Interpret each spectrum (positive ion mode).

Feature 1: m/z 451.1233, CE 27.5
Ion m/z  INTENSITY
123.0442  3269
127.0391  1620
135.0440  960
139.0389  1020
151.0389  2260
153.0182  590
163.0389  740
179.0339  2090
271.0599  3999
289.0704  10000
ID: Level 3: related to the [M+H]+ ion of Isoquercitroside, O=c1c(OC2OC(C(O)CO)C(O)C2O)c(-c2ccc(O)c(O)c2)oc2cc(O)cc(O)c12, with +H2 -O (-13.9793 Da). (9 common, 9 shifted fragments) Formula C21H22O11, [M+H]+. The formula is firmer than the structure.
Assigned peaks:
m/z 123.0442 C7H7O2+
m/z 127.0391 C6H7O3+
m/z 135.0440 C8H7O2+
m/z 139.0389 C7H7O3+
m/z 151.0389 C8H7O3+
m/z 153.0182 C7H5O4+
m/z 163.0389 C9H7O3+
m/z 271.0599 C15H11O5+
m/z 289.0704 C15H13O6+

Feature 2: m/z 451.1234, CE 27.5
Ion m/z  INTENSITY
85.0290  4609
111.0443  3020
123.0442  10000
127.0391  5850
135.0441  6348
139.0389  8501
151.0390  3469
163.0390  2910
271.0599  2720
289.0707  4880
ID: Ion C21H23O11+, likely [M+H]+ of C21H22O11; structure open.
Assigned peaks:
m/z 85.0290 C4H5O2+
m/z 111.0443 C6H7O2+
m/z 123.0442 C7H7O2+
m/z 127.0391 C6H7O3+
m/z 135.0441 C8H7O2+
m/z 139.0389 C7H7O3+
m/z 151.0390 C8H7O3+
m/z 163.0390 C9H7O3+
m/z 271.0599 C15H11O5+
m/z 289.0707 C15H13O6+

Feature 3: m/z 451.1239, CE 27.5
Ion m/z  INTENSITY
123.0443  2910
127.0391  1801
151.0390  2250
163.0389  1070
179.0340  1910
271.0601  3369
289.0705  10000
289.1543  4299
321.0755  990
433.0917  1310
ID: Ion C21H23O11+, likely [M+H]+ of C21H22O11; structure open.
Assigned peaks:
m/z 123.0443 C7H7O2+
m/z 127.0391 C6H7O3+
m/z 151.0390 C8H7O3+
m/z 163.0389 C9H7O3+
m/z 179.0340 C9H7O4+
m/z 271.0601 C15H11O5+
m/z 289.0705 C15H13O6+
m/z 321.0755 C19H13O5+

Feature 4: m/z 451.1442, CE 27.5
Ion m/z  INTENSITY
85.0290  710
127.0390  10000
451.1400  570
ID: Ion formula C18H27O13+; adduct and structure open.
Assigned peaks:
m/z 85.0290 C4H5O2+
m/z 127.0390 C6H7O3+
m/z 451.1400 C18H27O13+ (precursor)

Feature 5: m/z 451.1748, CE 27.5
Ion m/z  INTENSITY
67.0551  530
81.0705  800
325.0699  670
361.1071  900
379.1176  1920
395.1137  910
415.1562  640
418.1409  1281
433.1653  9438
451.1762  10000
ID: Ion formula C26H27O7+; adduct and structure open. Likely class: Isoflavonoids.
Assigned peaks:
m/z 67.0551 C5H7+
m/z 81.0705 C6H9+
m/z 325.0699 C18H13O6+
m/z 361.1071 C22H17O5+ (loss of C4H10O2)
m/z 379.1176 C22H19O6+ (loss of C4H8O)
m/z 395.1137 C22H19O7+ (loss of C4H8)
m/z 418.1409 C25H22O6+•
m/z 433.1653 C26H25O6+ (loss of H2O)
m/z 451.1762 C26H27O7+ (precursor)

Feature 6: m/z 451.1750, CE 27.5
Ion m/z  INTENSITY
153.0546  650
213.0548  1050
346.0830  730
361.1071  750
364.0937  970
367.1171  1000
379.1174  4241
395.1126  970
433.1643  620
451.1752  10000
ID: Ion formula C26H27O7+; adduct and structure open.
Assigned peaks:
m/z 153.0546 C8H9O3+
m/z 213.0548 C13H9O3+
m/z 346.0830 C21H14O5+•
m/z 361.1071 C22H17O5+ (loss of C4H10O2)
m/z 364.0937 C21H16O6+•
m/z 367.1171 C21H19O6+ (loss of C5H8O)
m/z 379.1174 C22H19O6+ (loss of C4H8O)
m/z 395.1126 C22H19O7+ (loss of C4H8)
m/z 433.1643 C26H25O6+ (loss of H2O)
m/z 451.1752 C26H27O7+ (precursor)

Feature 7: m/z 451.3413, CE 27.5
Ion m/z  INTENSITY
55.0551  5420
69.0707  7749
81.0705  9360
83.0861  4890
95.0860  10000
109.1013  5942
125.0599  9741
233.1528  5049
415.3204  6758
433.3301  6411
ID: Ion formula C27H47O5+; adduct and structure open.
Assigned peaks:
m/z 55.0551 C4H7+
m/z 69.0707 C5H9+
m/z 81.0705 C6H9+
m/z 83.0861 C6H11+
m/z 95.0860 C7H11+
m/z 109.1013 C8H13+
m/z 125.0599 C7H9O2+
m/z 233.1528 C15H21O2+
m/z 415.3204 C27H43O3+ (loss of 2 H2O)
m/z 433.3301 C27H45O4+ (loss of H2O)

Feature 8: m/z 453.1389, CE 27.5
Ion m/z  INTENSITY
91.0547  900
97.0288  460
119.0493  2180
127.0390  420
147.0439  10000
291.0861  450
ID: Ion formula C21H25O11+; adduct and structure open.
Assigned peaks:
m/z 91.0547 C7H7+
m/z 97.0288 C5H5O2+
m/z 119.0493 C8H7O+
m/z 127.0390 C6H7O3+
m/z 147.0439 C9H7O2+
m/z 291.0861 C15H15O6+

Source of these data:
Source given for the study: Ormosia hosiei
Mass spectrometer: Q Exactive
Title: Reference metabolome of Ormosia hosiei, several tissues, redundant spectra removed
